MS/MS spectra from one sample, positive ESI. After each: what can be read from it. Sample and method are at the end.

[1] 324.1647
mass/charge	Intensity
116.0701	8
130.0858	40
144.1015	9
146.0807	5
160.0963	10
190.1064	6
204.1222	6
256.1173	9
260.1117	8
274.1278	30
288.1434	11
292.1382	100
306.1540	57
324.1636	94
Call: Ion formula C13H26NO8+; adduct and structure open. Class: Organooxygen compounds. tR 0.8 min.
Peak formulas, by exact mass: 116.0701 C5H10NO2+ | 130.0858 C6H12NO2+ (C7H14O6 lost) | 144.1015 C7H14NO2+ (C6H12O6 lost) | 146.0807 C6H12NO3+ (C7H14O5 lost) | 160.0963 C7H14NO3+ (C6H12O5 lost) | 190.1064 C8H16NO4+ (C5H10O4 lost) | 204.1222 C9H18NO4+ (C4H8O4 lost) | 256.1173 C12H18NO5+ (CH8O3 lost) | 260.1117 C11H18NO6+ (C2H8O2 lost) | 274.1278 C12H20NO6+ (CH6O2 lost) | 288.1434 C13H22NO6+ (2 H2O lost) | 292.1382 C12H22NO7+ (CH4O lost) | 306.1540 C13H24NO7+ (H2O lost) | 324.1636 C13H26NO8+ (precursor)

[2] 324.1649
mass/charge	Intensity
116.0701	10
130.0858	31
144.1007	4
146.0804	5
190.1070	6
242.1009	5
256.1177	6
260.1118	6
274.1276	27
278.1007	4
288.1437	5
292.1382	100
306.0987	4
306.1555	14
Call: Ion C13H26NO8+, likely [M+H]+ of C13H25NO8; structure open. tR 0.9 min.
Peak formulas, by exact mass: 116.0701 C5H10NO2+ | 130.0858 C6H12NO2+ (C7H14O6 lost) | 146.0804 C6H12NO3+ (C7H14O5 lost) | 190.1070 C8H16NO4+ (C5H10O4 lost) | 242.1009 C11H16NO5+ (C2H10O3 lost) | 256.1177 C12H18NO5+ (CH8O3 lost) | 260.1118 C11H18NO6+ (C2H8O2 lost) | 274.1276 C12H20NO6+ (CH6O2 lost) | 288.1437 C13H22NO6+ (2 H2O lost) | 292.1382 C12H22NO7+ (CH4O lost)

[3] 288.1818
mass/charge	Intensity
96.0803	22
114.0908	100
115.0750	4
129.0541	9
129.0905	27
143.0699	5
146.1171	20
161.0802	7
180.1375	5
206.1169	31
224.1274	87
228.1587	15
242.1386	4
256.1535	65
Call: Ion C14H26NO5+, likely [M+H]+ of C14H25NO5; structure open. tR 0.9 min.
Peak formulas, by exact mass: 96.0803 C6H10N+ (C8H16O5 lost) | 114.0908 C6H12NO+ (C8H14O4 lost) | 129.0541 C6H9O3+ (C8H17NO2 lost) | 129.0905 C7H13O2+ (C7H13NO3 lost) | 143.0699 C7H11O3+ (C7H15NO2 lost) | 146.1171 C7H16NO2+ (C7H10O3 lost) | 161.0802 C7H13O4+ (C7H13NO lost) | 180.1375 C11H18NO+ (C3H8O4 lost) | 206.1169 C12H16NO2+ (C2H10O3 lost) | 224.1274 C12H18NO3+ (C2H8O2 lost) | 228.1587 C12H22NO3+ (C2H4O2 lost) | 256.1535 C13H22NO4+ (CH4O lost)
Ranked candidates for C14H25NO5 [M+H]+: COC(=O)CCCCCNC(=O)CCCCCC(=O)O (in silico) (0.10) | COC(=O)CCCCCNC(=O)CCCCC(=O)OC (in silico) (0.05) | none of these (0.85)

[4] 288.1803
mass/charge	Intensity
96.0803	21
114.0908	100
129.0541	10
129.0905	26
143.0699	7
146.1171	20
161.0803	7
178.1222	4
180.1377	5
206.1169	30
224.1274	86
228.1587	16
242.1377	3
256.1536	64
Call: Ion formula C14H26NO5+; adduct and structure open. tR 0.9 min.
Peak formulas, by exact mass: 96.0803 C6H10N+ (C8H16O5 lost) | 114.0908 C6H12NO+ (C8H14O4 lost) | 129.0541 C6H9O3+ (C8H17NO2 lost) | 129.0905 C7H13O2+ (C7H13NO3 lost) | 143.0699 C7H11O3+ (C7H15NO2 lost) | 146.1171 C7H16NO2+ (C7H10O3 lost) | 161.0803 C7H13O4+ (C7H13NO lost) | 180.1377 C11H18NO+ (C3H8O4 lost) | 206.1169 C12H16NO2+ (C2H10O3 lost) | 224.1274 C12H18NO3+ (C2H8O2 lost) | 228.1587 C12H22NO3+ (C2H4O2 lost) | 256.1536 C13H22NO4+ (CH4O lost)

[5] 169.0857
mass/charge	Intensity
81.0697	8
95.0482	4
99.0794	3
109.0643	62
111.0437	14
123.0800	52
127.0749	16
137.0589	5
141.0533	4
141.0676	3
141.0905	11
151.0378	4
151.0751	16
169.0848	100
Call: Ion C9H13O3+, likely [M+H]+ of C9H12O3; structure open. tR 0.9 min.
Peak formulas, by exact mass: 81.0697 C6H9+ (C3H4O3 lost) | 95.0482 C6H7O+ (C3H6O2 lost) | 99.0794 C6H11O+ (C3H2O2 lost) | 109.0643 C7H9O+ (C2H4O2 lost) | 111.0437 C6H7O2+ (C3H6O lost) | 123.0800 C8H11O+ (CH2O2 lost) | 127.0749 C7H11O2+ (C2H2O lost) | 137.0589 C8H9O2+ (CH4O lost) | 141.0533 C7H9O3+ (C2H4 lost) | 141.0905 C8H13O2+ (CO lost) | 151.0751 C9H11O2+ (H2O lost) | 169.0848 C9H13O3+ (precursor)
Ranked candidates for C9H12O3 [M+H]+: 3-methyl-2-(3-oxobutyl)-2H-furan-5-one, CC(=O)CCC1OC(=O)C=C1C (0.11) | 3,5-dimethyl-5-(2-oxopropyl)furan-2-one, CC(=O)CC1(C)C=C(C)C(=O)O1 (0.04) | 8-oxaspiro[4.5]decane-7,9-dione, O=C1CC2(CCCC2)CC(=O)O1 (0.03) | none of these (0.82)

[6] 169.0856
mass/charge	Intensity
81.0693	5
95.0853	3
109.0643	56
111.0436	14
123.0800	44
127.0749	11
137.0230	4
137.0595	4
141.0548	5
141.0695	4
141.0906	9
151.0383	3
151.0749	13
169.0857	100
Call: Ion C9H13O3+, likely [M+H]+ of C9H12O3; structure open. tR 1.0 min.
Peak formulas, by exact mass: 81.0693 C6H9+ (C3H4O3 lost) | 95.0853 C7H11+ (C2H2O3 lost) | 109.0643 C7H9O+ (C2H4O2 lost) | 111.0436 C6H7O2+ (C3H6O lost) | 123.0800 C8H11O+ (CH2O2 lost) | 127.0749 C7H11O2+ (C2H2O lost) | 137.0595 C8H9O2+ (CH4O lost) | 141.0548 C7H9O3+ (C2H4 lost) | 141.0906 C8H13O2+ (CO lost) | 151.0749 C9H11O2+ (H2O lost) | 169.0857 C9H13O3+ (precursor)
Ranked candidates for C9H12O3 [M+H]+: 3-methyl-2-(3-oxobutyl)-2H-furan-5-one, CC(=O)CCC1OC(=O)C=C1C (0.11) | 3,5-dimethyl-5-(2-oxopropyl)furan-2-one, CC(=O)CC1(C)C=C(C)C(=O)O1 (0.04) | 8-oxaspiro[4.5]decane-7,9-dione, O=C1CC2(CCCC2)CC(=O)O1 (0.03) | none of these (0.82)

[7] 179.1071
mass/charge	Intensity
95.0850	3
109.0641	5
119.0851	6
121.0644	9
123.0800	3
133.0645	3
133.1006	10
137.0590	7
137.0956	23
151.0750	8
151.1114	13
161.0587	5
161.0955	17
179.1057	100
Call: Ion formula C11H15O2+; adduct and structure open. tR 1.0 min.
Peak formulas, by exact mass: 95.0850 C7H11+ (C4H4O2 lost) | 109.0641 C7H9O+ (C4H6O lost) | 119.0851 C9H11+ (C2H4O2 lost) | 121.0644 C8H9O+ (C3H6O lost) | 123.0800 C8H11O+ (C3H4O lost) | 133.0645 C9H9O+ (C2H6O lost) | 133.1006 C10H13+ (CH2O2 lost) | 137.0590 C8H9O2+ (C3H6 lost) | 137.0956 C9H13O+ (C2H2O lost) | 151.0750 C9H11O2+ (C2H4 lost) | 151.1114 C10H15O+ (CO lost) | 161.0955 C11H13O+ (H2O lost) | 179.1057 C11H15O2+ (precursor)
Ranked candidates for C11H16O3 [M+H-H2O]+: Loliolide, CC1(C)CC(O)CC2(C)OC(=O)C=C12 (0.12) | none of these (0.88)

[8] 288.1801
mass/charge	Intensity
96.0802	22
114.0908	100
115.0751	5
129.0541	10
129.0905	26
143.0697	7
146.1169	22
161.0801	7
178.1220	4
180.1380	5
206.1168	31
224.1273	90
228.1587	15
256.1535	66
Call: Ion C14H26NO5+, likely [M+H]+ of C14H25NO5; structure open. tR 1.1 min.
Peak formulas, by exact mass: 96.0802 C6H10N+ (C8H16O5 lost) | 114.0908 C6H12NO+ (C8H14O4 lost) | 115.0751 C6H11O2+ (C8H15NO3 lost) | 129.0541 C6H9O3+ (C8H17NO2 lost) | 129.0905 C7H13O2+ (C7H13NO3 lost) | 143.0697 C7H11O3+ (C7H15NO2 lost) | 146.1169 C7H16NO2+ (C7H10O3 lost) | 161.0801 C7H13O4+ (C7H13NO lost) | 178.1220 C11H16NO+ (C3H10O4 lost) | 180.1380 C11H18NO+ (C3H8O4 lost) | 206.1168 C12H16NO2+ (C2H10O3 lost) | 224.1273 C12H18NO3+ (C2H8O2 lost) | 228.1587 C12H22NO3+ (C2H4O2 lost) | 256.1535 C13H22NO4+ (CH4O lost)
Ranked candidates for C14H25NO5 [M+H]+: COC(=O)CCCCCNC(=O)CCCCCC(=O)O (in silico) (0.10) | COC(=O)CCCCCNC(=O)CCCCC(=O)OC (in silico) (0.05) | none of these (0.85)

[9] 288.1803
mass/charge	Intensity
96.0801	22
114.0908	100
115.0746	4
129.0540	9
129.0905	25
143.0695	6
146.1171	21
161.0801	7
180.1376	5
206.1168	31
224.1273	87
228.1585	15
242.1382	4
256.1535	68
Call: Ion C14H26NO5+, likely [M+H]+ of C14H25NO5; structure open. Class: Fatty Acyls. tR 1.1 min.
Peak formulas, by exact mass: 96.0801 C6H10N+ (C8H16O5 lost) | 114.0908 C6H12NO+ (C8H14O4 lost) | 129.0540 C6H9O3+ (C8H17NO2 lost) | 129.0905 C7H13O2+ (C7H13NO3 lost) | 143.0695 C7H11O3+ (C7H15NO2 lost) | 146.1171 C7H16NO2+ (C7H10O3 lost) | 161.0801 C7H13O4+ (C7H13NO lost) | 180.1376 C11H18NO+ (C3H8O4 lost) | 206.1168 C12H16NO2+ (C2H10O3 lost) | 224.1273 C12H18NO3+ (C2H8O2 lost) | 228.1585 C12H22NO3+ (C2H4O2 lost) | 256.1535 C13H22NO4+ (CH4O lost)
Ranked candidates for C14H25NO5 [M+H]+: COC(=O)CCCCCNC(=O)CCCCCC(=O)O (in silico) (0.10) | COC(=O)CCCCCNC(=O)CCCCC(=O)OC (in silico) (0.05) | none of these (0.85)

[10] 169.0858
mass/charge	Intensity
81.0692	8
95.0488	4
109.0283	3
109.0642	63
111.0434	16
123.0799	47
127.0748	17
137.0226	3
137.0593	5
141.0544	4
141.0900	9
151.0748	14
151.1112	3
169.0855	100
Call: Ion C9H13O3+, likely [M+H]+ of C9H12O3; structure open. tR 1.2 min.
Peak formulas, by exact mass: 81.0692 C6H9+ (C3H4O3 lost) | 95.0488 C6H7O+ (C3H6O2 lost) | 109.0283 C6H5O2+ (C3H8O lost) | 109.0642 C7H9O+ (C2H4O2 lost) | 111.0434 C6H7O2+ (C3H6O lost) | 123.0799 C8H11O+ (CH2O2 lost) | 127.0748 C7H11O2+ (C2H2O lost) | 137.0593 C8H9O2+ (CH4O lost) | 141.0544 C7H9O3+ (C2H4 lost) | 141.0900 C8H13O2+ (CO lost) | 151.0748 C9H11O2+ (H2O lost) | 169.0855 C9H13O3+ (precursor)
Ranked candidates for C9H12O3 [M+H]+: 3-methyl-2-(3-oxobutyl)-2H-furan-5-one, CC(=O)CCC1OC(=O)C=C1C (0.11) | 3,5-dimethyl-5-(2-oxopropyl)furan-2-one, CC(=O)CC1(C)C=C(C)C(=O)O1 (0.04) | 8-oxaspiro[4.5]decane-7,9-dione, O=C1CC2(CCCC2)CC(=O)O1 (0.03) | none of these (0.82)

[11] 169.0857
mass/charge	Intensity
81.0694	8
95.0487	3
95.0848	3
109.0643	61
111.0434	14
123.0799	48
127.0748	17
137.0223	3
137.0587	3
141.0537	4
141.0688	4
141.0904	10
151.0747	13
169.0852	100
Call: Ion C9H13O3+, likely [M+H]+ of C9H12O3; structure open. tR 1.2 min.
Peak formulas, by exact mass: 81.0694 C6H9+ (C3H4O3 lost) | 95.0487 C6H7O+ (C3H6O2 lost) | 95.0848 C7H11+ (C2H2O3 lost) | 109.0643 C7H9O+ (C2H4O2 lost) | 111.0434 C6H7O2+ (C3H6O lost) | 123.0799 C8H11O+ (CH2O2 lost) | 127.0748 C7H11O2+ (C2H2O lost) | 137.0587 C8H9O2+ (CH4O lost) | 141.0537 C7H9O3+ (C2H4 lost) | 141.0904 C8H13O2+ (CO lost) | 151.0747 C9H11O2+ (H2O lost) | 169.0852 C9H13O3+ (precursor)
Ranked candidates for C9H12O3 [M+H]+: 3-methyl-2-(3-oxobutyl)-2H-furan-5-one, CC(=O)CCC1OC(=O)C=C1C (0.11) | 3,5-dimethyl-5-(2-oxopropyl)furan-2-one, CC(=O)CC1(C)C=C(C)C(=O)O1 (0.04) | 8-oxaspiro[4.5]decane-7,9-dione, O=C1CC2(CCCC2)CC(=O)O1 (0.03) | none of these (0.82)

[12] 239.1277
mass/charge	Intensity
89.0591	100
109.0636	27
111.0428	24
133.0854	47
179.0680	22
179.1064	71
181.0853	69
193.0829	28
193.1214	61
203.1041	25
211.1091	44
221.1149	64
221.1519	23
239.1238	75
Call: Ion C13H19O4+, likely [M+H]+ of C13H18O4; structure open. tR 1.2 min.
Peak formulas, by exact mass: 89.0591 C4H9O2+ (C9H10O2 lost) | 109.0636 C7H9O+ (C6H10O3 lost) | 111.0428 C6H7O2+ (C7H12O2 lost) | 133.0854 C6H13O3+ (C7H6O lost) | 179.1064 C11H15O2+ (C2H4O2 lost) | 181.0853 C10H13O3+ (C3H6O lost) | 193.1214 C12H17O2+ (CH2O2 lost)

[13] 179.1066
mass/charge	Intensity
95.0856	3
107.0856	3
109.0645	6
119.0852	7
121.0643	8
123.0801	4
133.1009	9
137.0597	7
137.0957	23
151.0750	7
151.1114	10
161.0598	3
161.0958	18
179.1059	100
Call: Ion formula C11H15O2+; adduct and structure open. tR 1.3 min.
Peak formulas, by exact mass: 95.0856 C7H11+ (C4H4O2 lost) | 107.0856 C8H11+ (C3H4O2 lost) | 109.0645 C7H9O+ (C4H6O lost) | 119.0852 C9H11+ (C2H4O2 lost) | 121.0643 C8H9O+ (C3H6O lost) | 123.0801 C8H11O+ (C3H4O lost) | 133.1009 C10H13+ (CH2O2 lost) | 137.0597 C8H9O2+ (C3H6 lost) | 137.0957 C9H13O+ (C2H2O lost) | 151.0750 C9H11O2+ (C2H4 lost) | 151.1114 C10H15O+ (CO lost) | 161.0958 C11H13O+ (H2O lost) | 179.1059 C11H15O2+ (precursor)

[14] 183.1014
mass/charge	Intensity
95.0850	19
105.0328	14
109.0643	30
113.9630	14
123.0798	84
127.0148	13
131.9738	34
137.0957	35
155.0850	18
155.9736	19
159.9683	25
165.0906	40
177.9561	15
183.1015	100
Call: Ion formula C10H15O3+; adduct and structure open. tR 1.3 min.
Peak formulas, by exact mass: 95.0850 C7H11+ (C3H4O3 lost) | 105.0328 C7H5O+ (C3H10O2 lost) | 109.0643 C7H9O+ (C3H6O2 lost) | 123.0798 C8H11O+ (C2H4O2 lost) | 137.0957 C9H13O+ (CH2O2 lost) | 165.0906 C10H13O2+ (H2O lost) | 183.1015 C10H15O3+ (precursor)

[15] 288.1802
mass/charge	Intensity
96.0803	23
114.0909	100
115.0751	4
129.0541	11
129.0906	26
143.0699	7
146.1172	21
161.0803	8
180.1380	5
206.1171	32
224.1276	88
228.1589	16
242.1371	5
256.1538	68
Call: Ion C14H26NO5+, likely [M+H]+ of C14H25NO5; structure open. tR 1.3 min.
Peak formulas, by exact mass: 96.0803 C6H10N+ (C8H16O5 lost) | 114.0909 C6H12NO+ (C8H14O4 lost) | 115.0751 C6H11O2+ (C8H15NO3 lost) | 129.0541 C6H9O3+ (C8H17NO2 lost) | 129.0906 C7H13O2+ (C7H13NO3 lost) | 143.0699 C7H11O3+ (C7H15NO2 lost) | 146.1172 C7H16NO2+ (C7H10O3 lost) | 161.0803 C7H13O4+ (C7H13NO lost) | 180.1380 C11H18NO+ (C3H8O4 lost) | 206.1171 C12H16NO2+ (C2H10O3 lost) | 224.1276 C12H18NO3+ (C2H8O2 lost) | 228.1589 C12H22NO3+ (C2H4O2 lost) | 242.1371 C12H20NO4+ (C2H6O lost) | 256.1538 C13H22NO4+ (CH4O lost)
Ranked candidates for C14H25NO5 [M+H]+: COC(=O)CCCCCNC(=O)CCCCCC(=O)O (in silico) (0.10) | COC(=O)CCCCCNC(=O)CCCCC(=O)OC (in silico) (0.05) | none of these (0.85)

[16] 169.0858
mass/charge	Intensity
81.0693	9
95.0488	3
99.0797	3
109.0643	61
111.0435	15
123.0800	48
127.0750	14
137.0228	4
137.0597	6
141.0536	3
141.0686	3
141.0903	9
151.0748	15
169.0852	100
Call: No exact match. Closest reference: Vanylglycol, COc1cc(C(O)CO)ccc1O ([M+H-H2O]+ 167.0703), shifted by +2.0157 (+H2). Ion formula C9H13O3+. The scaffold is a hypothesis. tR 1.4 min.
Peak formulas, by exact mass: 81.0693 C6H9+ (C3H4O3 lost) | 95.0488 C6H7O+ (C3H6O2 lost) | 109.0643 C7H9O+ (C2H4O2 lost) | 111.0435 C6H7O2+ (C3H6O lost) | 123.0800 C8H11O+ (CH2O2 lost) | 127.0750 C7H11O2+ (C2H2O lost) | 137.0597 C8H9O2+ (CH4O lost) | 151.0748 C9H11O2+ (H2O lost) | 169.0852 C9H13O3+ (precursor)

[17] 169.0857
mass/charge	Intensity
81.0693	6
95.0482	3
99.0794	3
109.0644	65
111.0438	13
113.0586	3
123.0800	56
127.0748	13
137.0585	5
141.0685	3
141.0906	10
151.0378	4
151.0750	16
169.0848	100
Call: Ion C9H13O3+, likely [M+H]+ of C9H12O3; structure open. tR 1.4 min.
Peak formulas, by exact mass: 81.0693 C6H9+ (C3H4O3 lost) | 95.0482 C6H7O+ (C3H6O2 lost) | 99.0794 C6H11O+ (C3H2O2 lost) | 109.0644 C7H9O+ (C2H4O2 lost) | 111.0438 C6H7O2+ (C3H6O lost) | 113.0586 C6H9O2+ (C3H4O lost) | 123.0800 C8H11O+ (CH2O2 lost) | 127.0748 C7H11O2+ (C2H2O lost) | 137.0585 C8H9O2+ (CH4O lost) | 141.0906 C8H13O2+ (CO lost) | 151.0750 C9H11O2+ (H2O lost) | 169.0848 C9H13O3+ (precursor)
Ranked candidates for C9H12O3 [M+H]+: 3-methyl-2-(3-oxobutyl)-2H-furan-5-one, CC(=O)CCC1OC(=O)C=C1C (0.11) | 3,5-dimethyl-5-(2-oxopropyl)furan-2-one, CC(=O)CC1(C)C=C(C)C(=O)O1 (0.04) | 8-oxaspiro[4.5]decane-7,9-dione, O=C1CC2(CCCC2)CC(=O)O1 (0.03) | none of these (0.82)

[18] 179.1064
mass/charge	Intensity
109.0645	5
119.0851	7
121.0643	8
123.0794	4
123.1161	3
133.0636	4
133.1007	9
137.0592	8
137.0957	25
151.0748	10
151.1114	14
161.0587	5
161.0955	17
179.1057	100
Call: Ion formula C11H15O2+; adduct and structure open. tR 1.4 min.
Peak formulas, by exact mass: 109.0645 C7H9O+ (C4H6O lost) | 119.0851 C9H11+ (C2H4O2 lost) | 121.0643 C8H9O+ (C3H6O lost) | 123.0794 C8H11O+ (C3H4O lost) | 123.1161 C9H15+ (C2O2 lost) | 133.0636 C9H9O+ (C2H6O lost) | 133.1007 C10H13+ (CH2O2 lost) | 137.0592 C8H9O2+ (C3H6 lost) | 137.0957 C9H13O+ (C2H2O lost) | 151.0748 C9H11O2+ (C2H4 lost) | 151.1114 C10H15O+ (CO lost) | 161.0955 C11H13O+ (H2O lost) | 179.1057 C11H15O2+ (precursor)

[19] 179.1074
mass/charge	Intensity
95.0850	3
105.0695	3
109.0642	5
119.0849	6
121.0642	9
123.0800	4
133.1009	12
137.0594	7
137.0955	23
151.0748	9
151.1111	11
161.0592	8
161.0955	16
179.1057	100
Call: Ion formula C11H15O2+; adduct and structure open. tR 1.5 min.
Peak formulas, by exact mass: 95.0850 C7H11+ (C4H4O2 lost) | 105.0695 C8H9+ (C3H6O2 lost) | 109.0642 C7H9O+ (C4H6O lost) | 119.0849 C9H11+ (C2H4O2 lost) | 121.0642 C8H9O+ (C3H6O lost) | 123.0800 C8H11O+ (C3H4O lost) | 133.1009 C10H13+ (CH2O2 lost) | 137.0594 C8H9O2+ (C3H6 lost) | 137.0955 C9H13O+ (C2H2O lost) | 151.0748 C9H11O2+ (C2H4 lost) | 151.1111 C10H15O+ (CO lost) | 161.0955 C11H13O+ (H2O lost) | 179.1057 C11H15O2+ (precursor)

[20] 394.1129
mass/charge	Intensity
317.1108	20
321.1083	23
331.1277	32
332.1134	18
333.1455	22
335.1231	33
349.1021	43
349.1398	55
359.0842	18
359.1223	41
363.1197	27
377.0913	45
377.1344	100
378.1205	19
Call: No annotation. tR 1.5 min.

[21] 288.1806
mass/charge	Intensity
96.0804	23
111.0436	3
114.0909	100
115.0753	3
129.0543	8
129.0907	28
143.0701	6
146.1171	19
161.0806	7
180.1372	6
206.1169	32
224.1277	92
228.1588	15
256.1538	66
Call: Ion C14H26NO5+, likely [M+H]+ of C14H25NO5; structure open. tR 1.5 min.
Peak formulas, by exact mass: 96.0804 C6H10N+ (C8H16O5 lost) | 114.0909 C6H12NO+ (C8H14O4 lost) | 129.0543 C6H9O3+ (C8H17NO2 lost) | 129.0907 C7H13O2+ (C7H13NO3 lost) | 143.0701 C7H11O3+ (C7H15NO2 lost) | 146.1171 C7H16NO2+ (C7H10O3 lost) | 161.0806 C7H13O4+ (C7H13NO lost) | 180.1372 C11H18NO+ (C3H8O4 lost) | 206.1169 C12H16NO2+ (C2H10O3 lost) | 224.1277 C12H18NO3+ (C2H8O2 lost) | 228.1588 C12H22NO3+ (C2H4O2 lost) | 256.1538 C13H22NO4+ (CH4O lost)
Ranked candidates for C14H25NO5 [M+H]+: COC(=O)CCCCCNC(=O)CCCCCC(=O)O (in silico) (0.10) | COC(=O)CCCCCNC(=O)CCCCC(=O)OC (in silico) (0.05) | none of these (0.85)

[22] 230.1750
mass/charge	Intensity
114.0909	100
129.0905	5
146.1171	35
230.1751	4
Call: Ion C12H24NO3+, likely [M+H]+ of C12H23NO3; structure open. tR 1.5 min.
Peak formulas, by exact mass: 114.0909 C6H12NO+ (C6H12O2 lost) | 129.0905 C7H13O2+ (C5H11NO lost) | 146.1171 C7H16NO2+ (C5H8O lost) | 230.1751 C12H24NO3+ (precursor)
Ranked candidates for C12H23NO3 [M+H]+: methyl 6-(pentanoylamino)hexanoate, CCCCC(=O)NCCCCCC(=O)OC (0.20) | 6-(hexanoylamino)hexanoic acid, CCCCCC(=O)NCCCCCC(=O)O (0.10) | methyl 6-(3-methylbutanoylamino)hexanoate, COC(=O)CCCCCNC(=O)CC(C)C (0.09) | none of these (0.61)

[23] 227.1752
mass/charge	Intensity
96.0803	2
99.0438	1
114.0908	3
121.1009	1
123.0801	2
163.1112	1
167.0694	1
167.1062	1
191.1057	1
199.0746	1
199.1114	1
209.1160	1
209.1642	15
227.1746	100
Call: Ion formula C12H23N2O2+; adduct and structure open. tR 1.5 min.
Peak formulas, by exact mass: 96.0803 C6H10N+ (C6H13NO2 lost) | 99.0438 C5H7O2+ (C7H16N2 lost) | 114.0908 C6H12NO+ (C6H11NO lost) | 121.1009 C9H13+ (C3H10N2O2 lost) | 123.0801 C8H11O+ (C4H12N2O lost) | 163.1112 C11H15O+ (CH8N2O lost) | 167.1062 C10H15O2+ (C2H8N2 lost) | 209.1642 C12H21N2O+ (H2O lost) | 227.1746 C12H23N2O2+ (precursor)

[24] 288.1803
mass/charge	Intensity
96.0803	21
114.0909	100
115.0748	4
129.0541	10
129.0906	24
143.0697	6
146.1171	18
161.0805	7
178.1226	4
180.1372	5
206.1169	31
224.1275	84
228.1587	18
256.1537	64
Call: Ion C14H26NO5+, likely [M+H]+ of C14H25NO5; structure open. tR 1.6 min.
Peak formulas, by exact mass: 96.0803 C6H10N+ (C8H16O5 lost) | 114.0909 C6H12NO+ (C8H14O4 lost) | 115.0748 C6H11O2+ (C8H15NO3 lost) | 129.0541 C6H9O3+ (C8H17NO2 lost) | 129.0906 C7H13O2+ (C7H13NO3 lost) | 143.0697 C7H11O3+ (C7H15NO2 lost) | 146.1171 C7H16NO2+ (C7H10O3 lost) | 161.0805 C7H13O4+ (C7H13NO lost) | 178.1226 C11H16NO+ (C3H10O4 lost) | 180.1372 C11H18NO+ (C3H8O4 lost) | 206.1169 C12H16NO2+ (C2H10O3 lost) | 224.1275 C12H18NO3+ (C2H8O2 lost) | 228.1587 C12H22NO3+ (C2H4O2 lost) | 256.1537 C13H22NO4+ (CH4O lost)
Ranked candidates for C14H25NO5 [M+H]+: COC(=O)CCCCCNC(=O)CCCCCC(=O)O (in silico) (0.10) | COC(=O)CCCCCNC(=O)CCCCC(=O)OC (in silico) (0.05) | none of these (0.85)

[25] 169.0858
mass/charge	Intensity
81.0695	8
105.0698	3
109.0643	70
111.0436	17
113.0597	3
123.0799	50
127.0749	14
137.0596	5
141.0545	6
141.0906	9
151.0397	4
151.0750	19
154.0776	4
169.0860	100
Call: Ion C9H13O3+, likely [M+H]+ of C9H12O3; structure open. tR 1.6 min.
Peak formulas, by exact mass: 81.0695 C6H9+ (C3H4O3 lost) | 105.0698 C8H9+ (CH2O2 + H2O lost) | 109.0643 C7H9O+ (C2H4O2 lost) | 111.0436 C6H7O2+ (C3H6O lost) | 113.0597 C6H9O2+ (C3H4O lost) | 123.0799 C8H11O+ (CH2O2 lost) | 127.0749 C7H11O2+ (C2H2O lost) | 137.0596 C8H9O2+ (CH4O lost) | 141.0545 C7H9O3+ (C2H4 lost) | 141.0906 C8H13O2+ (CO lost) | 151.0750 C9H11O2+ (H2O lost) | 169.0860 C9H13O3+ (precursor)
Ranked candidates for C9H12O3 [M+H]+: 3-methyl-2-(3-oxobutyl)-2H-furan-5-one, CC(=O)CCC1OC(=O)C=C1C (0.11) | 3,5-dimethyl-5-(2-oxopropyl)furan-2-one, CC(=O)CC1(C)C=C(C)C(=O)O1 (0.04) | 8-oxaspiro[4.5]decane-7,9-dione, O=C1CC2(CCCC2)CC(=O)O1 (0.03) | none of these (0.82)

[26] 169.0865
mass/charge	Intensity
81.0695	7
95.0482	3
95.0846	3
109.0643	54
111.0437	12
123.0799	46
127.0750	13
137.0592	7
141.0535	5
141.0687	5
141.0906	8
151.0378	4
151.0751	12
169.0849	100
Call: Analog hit: Vanylglycol | COc1cc(C(O)CO)ccc1O | [M+H-H2O]+ | delta +2.0157 | +H2. Ion formula C9H13O3+. The link is tentative. tR 1.6 min.
Peak formulas, by exact mass: 81.0695 C6H9+ (C3H4O3 lost) | 95.0482 C6H7O+ (C3H6O2 lost) | 109.0643 C7H9O+ (C2H4O2 lost) | 111.0437 C6H7O2+ (C3H6O lost) | 123.0799 C8H11O+ (CH2O2 lost) | 127.0750 C7H11O2+ (C2H2O lost) | 137.0592 C8H9O2+ (CH4O lost) | 151.0751 C9H11O2+ (H2O lost) | 169.0849 C9H13O3+ (precursor)

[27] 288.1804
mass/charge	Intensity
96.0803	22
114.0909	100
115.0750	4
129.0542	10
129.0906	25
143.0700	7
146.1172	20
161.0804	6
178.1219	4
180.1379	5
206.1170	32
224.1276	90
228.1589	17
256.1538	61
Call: Ion C14H26NO5+, likely [M+H]+ of C14H25NO5; structure open. tR 1.7 min.
Peak formulas, by exact mass: 96.0803 C6H10N+ (C8H16O5 lost) | 114.0909 C6H12NO+ (C8H14O4 lost) | 129.0542 C6H9O3+ (C8H17NO2 lost) | 129.0906 C7H13O2+ (C7H13NO3 lost) | 143.0700 C7H11O3+ (C7H15NO2 lost) | 146.1172 C7H16NO2+ (C7H10O3 lost) | 161.0804 C7H13O4+ (C7H13NO lost) | 180.1379 C11H18NO+ (C3H8O4 lost) | 206.1170 C12H16NO2+ (C2H10O3 lost) | 224.1276 C12H18NO3+ (C2H8O2 lost) | 228.1589 C12H22NO3+ (C2H4O2 lost) | 256.1538 C13H22NO4+ (CH4O lost)
Ranked candidates for C14H25NO5 [M+H]+: COC(=O)CCCCCNC(=O)CCCCCC(=O)O (in silico) (0.10) | COC(=O)CCCCCNC(=O)CCCCC(=O)OC (in silico) (0.05) | none of these (0.85)

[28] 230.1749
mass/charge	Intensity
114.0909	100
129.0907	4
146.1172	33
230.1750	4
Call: Ion C12H24NO3+, likely [M+H]+ of C12H23NO3; structure open. Class: Fatty Acyls. tR 1.8 min.
Peak formulas, by exact mass: 114.0909 C6H12NO+ (C6H12O2 lost) | 129.0907 C7H13O2+ (C5H11NO lost) | 146.1172 C7H16NO2+ (C5H8O lost) | 230.1750 C12H24NO3+ (precursor)
Ranked candidates for C12H23NO3 [M+H]+: methyl 6-(pentanoylamino)hexanoate, CCCCC(=O)NCCCCCC(=O)OC (0.20) | 6-(hexanoylamino)hexanoic acid, CCCCCC(=O)NCCCCCC(=O)O (0.10) | methyl 6-(3-methylbutanoylamino)hexanoate, COC(=O)CCCCCNC(=O)CC(C)C (0.09) | none of these (0.61)

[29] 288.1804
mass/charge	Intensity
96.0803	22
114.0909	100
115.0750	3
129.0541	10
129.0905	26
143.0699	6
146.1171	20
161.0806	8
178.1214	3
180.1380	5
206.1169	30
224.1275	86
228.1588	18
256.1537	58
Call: Ion C14H26NO5+, likely [M+H]+ of C14H25NO5; structure open. tR 1.8 min.
Peak formulas, by exact mass: 96.0803 C6H10N+ (C8H16O5 lost) | 114.0909 C6H12NO+ (C8H14O4 lost) | 129.0541 C6H9O3+ (C8H17NO2 lost) | 129.0905 C7H13O2+ (C7H13NO3 lost) | 143.0699 C7H11O3+ (C7H15NO2 lost) | 146.1171 C7H16NO2+ (C7H10O3 lost) | 161.0806 C7H13O4+ (C7H13NO lost) | 180.1380 C11H18NO+ (C3H8O4 lost) | 206.1169 C12H16NO2+ (C2H10O3 lost) | 224.1275 C12H18NO3+ (C2H8O2 lost) | 228.1588 C12H22NO3+ (C2H4O2 lost) | 256.1537 C13H22NO4+ (CH4O lost)
Ranked candidates for C14H25NO5 [M+H]+: COC(=O)CCCCCNC(=O)CCCCCC(=O)O (in silico) (0.10) | COC(=O)CCCCCNC(=O)CCCCC(=O)OC (in silico) (0.05) | none of these (0.85)

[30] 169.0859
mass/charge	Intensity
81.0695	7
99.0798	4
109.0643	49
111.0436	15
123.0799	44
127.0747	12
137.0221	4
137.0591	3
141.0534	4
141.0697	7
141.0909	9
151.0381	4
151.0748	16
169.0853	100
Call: Ion C9H13O3+, likely [M+H]+ of C9H12O3; structure open. tR 1.8 min.
Peak formulas, by exact mass: 81.0695 C6H9+ (C3H4O3 lost) | 99.0798 C6H11O+ (C3H2O2 lost) | 109.0643 C7H9O+ (C2H4O2 lost) | 111.0436 C6H7O2+ (C3H6O lost) | 123.0799 C8H11O+ (CH2O2 lost) | 127.0747 C7H11O2+ (C2H2O lost) | 137.0591 C8H9O2+ (CH4O lost) | 141.0534 C7H9O3+ (C2H4 lost) | 141.0909 C8H13O2+ (CO lost) | 151.0748 C9H11O2+ (H2O lost) | 169.0853 C9H13O3+ (precursor)
Ranked candidates for C9H12O3 [M+H]+: 3-methyl-2-(3-oxobutyl)-2H-furan-5-one, CC(=O)CCC1OC(=O)C=C1C (0.11) | 3,5-dimethyl-5-(2-oxopropyl)furan-2-one, CC(=O)CC1(C)C=C(C)C(=O)O1 (0.04) | 8-oxaspiro[4.5]decane-7,9-dione, O=C1CC2(CCCC2)CC(=O)O1 (0.03) | none of these (0.82)

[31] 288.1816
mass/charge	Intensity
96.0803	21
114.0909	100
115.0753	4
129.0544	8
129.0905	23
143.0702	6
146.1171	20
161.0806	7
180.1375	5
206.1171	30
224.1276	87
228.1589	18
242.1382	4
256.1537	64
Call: Ion C14H26NO5+, likely [M+H]+ of C14H25NO5; structure open. tR 1.9 min.
Peak formulas, by exact mass: 96.0803 C6H10N+ (C8H16O5 lost) | 114.0909 C6H12NO+ (C8H14O4 lost) | 115.0753 C6H11O2+ (C8H15NO3 lost) | 129.0544 C6H9O3+ (C8H17NO2 lost) | 129.0905 C7H13O2+ (C7H13NO3 lost) | 143.0702 C7H11O3+ (C7H15NO2 lost) | 146.1171 C7H16NO2+ (C7H10O3 lost) | 161.0806 C7H13O4+ (C7H13NO lost) | 180.1375 C11H18NO+ (C3H8O4 lost) | 206.1171 C12H16NO2+ (C2H10O3 lost) | 224.1276 C12H18NO3+ (C2H8O2 lost) | 228.1589 C12H22NO3+ (C2H4O2 lost) | 256.1537 C13H22NO4+ (CH4O lost)
Ranked candidates for C14H25NO5 [M+H]+: COC(=O)CCCCCNC(=O)CCCCCC(=O)O (in silico) (0.10) | COC(=O)CCCCCNC(=O)CCCCC(=O)OC (in silico) (0.05) | none of these (0.85)

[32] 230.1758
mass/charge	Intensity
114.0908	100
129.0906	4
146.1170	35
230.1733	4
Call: Ion C12H24NO3+, likely [M+H]+ of C12H23NO3; structure open. tR 1.9 min.
Peak formulas, by exact mass: 114.0908 C6H12NO+ (C6H12O2 lost) | 129.0906 C7H13O2+ (C5H11NO lost) | 146.1170 C7H16NO2+ (C5H8O lost) | 230.1733 C12H24NO3+ (precursor)
Ranked candidates for C12H23NO3 [M+H]+: methyl 6-(pentanoylamino)hexanoate, CCCCC(=O)NCCCCCC(=O)OC (0.20) | 6-(hexanoylamino)hexanoic acid, CCCCCC(=O)NCCCCCC(=O)O (0.10) | methyl 6-(3-methylbutanoylamino)hexanoate, COC(=O)CCCCCNC(=O)CC(C)C (0.09) | none of these (0.61)

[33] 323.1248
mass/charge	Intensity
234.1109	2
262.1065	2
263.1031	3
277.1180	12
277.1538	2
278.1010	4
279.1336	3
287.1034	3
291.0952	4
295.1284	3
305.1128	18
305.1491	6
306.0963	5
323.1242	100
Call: Ion formula C15H19N2O6+; adduct and structure open. tR 2.0 min.
Peak formulas, by exact mass: 234.1109 C13H16NO3+ (C2H3NO3 lost) | 262.1065 C14H16NO4+ (CH3NO2 lost) | 277.1180 C14H17N2O4+ (CH2O2 lost) | 278.1010 C14H16NO5+ (CH3NO lost) | 279.1336 C14H19N2O4+ (CO2 lost) | 291.0952 C14H15N2O5+ (CH4O lost) | 295.1284 C14H19N2O5+ (CO lost) | 305.1128 C15H17N2O5+ (H2O lost) | 306.0963 C15H16NO6+ (NH3 lost) | 323.1242 C15H19N2O6+ (precursor)

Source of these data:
Source given for the study: environmental samples
Instrument: Q Exactive
Material: deep seawater dissolved organic matter
Setting: Eastern Tropical North Pacific, deep water (>500 m)
Project: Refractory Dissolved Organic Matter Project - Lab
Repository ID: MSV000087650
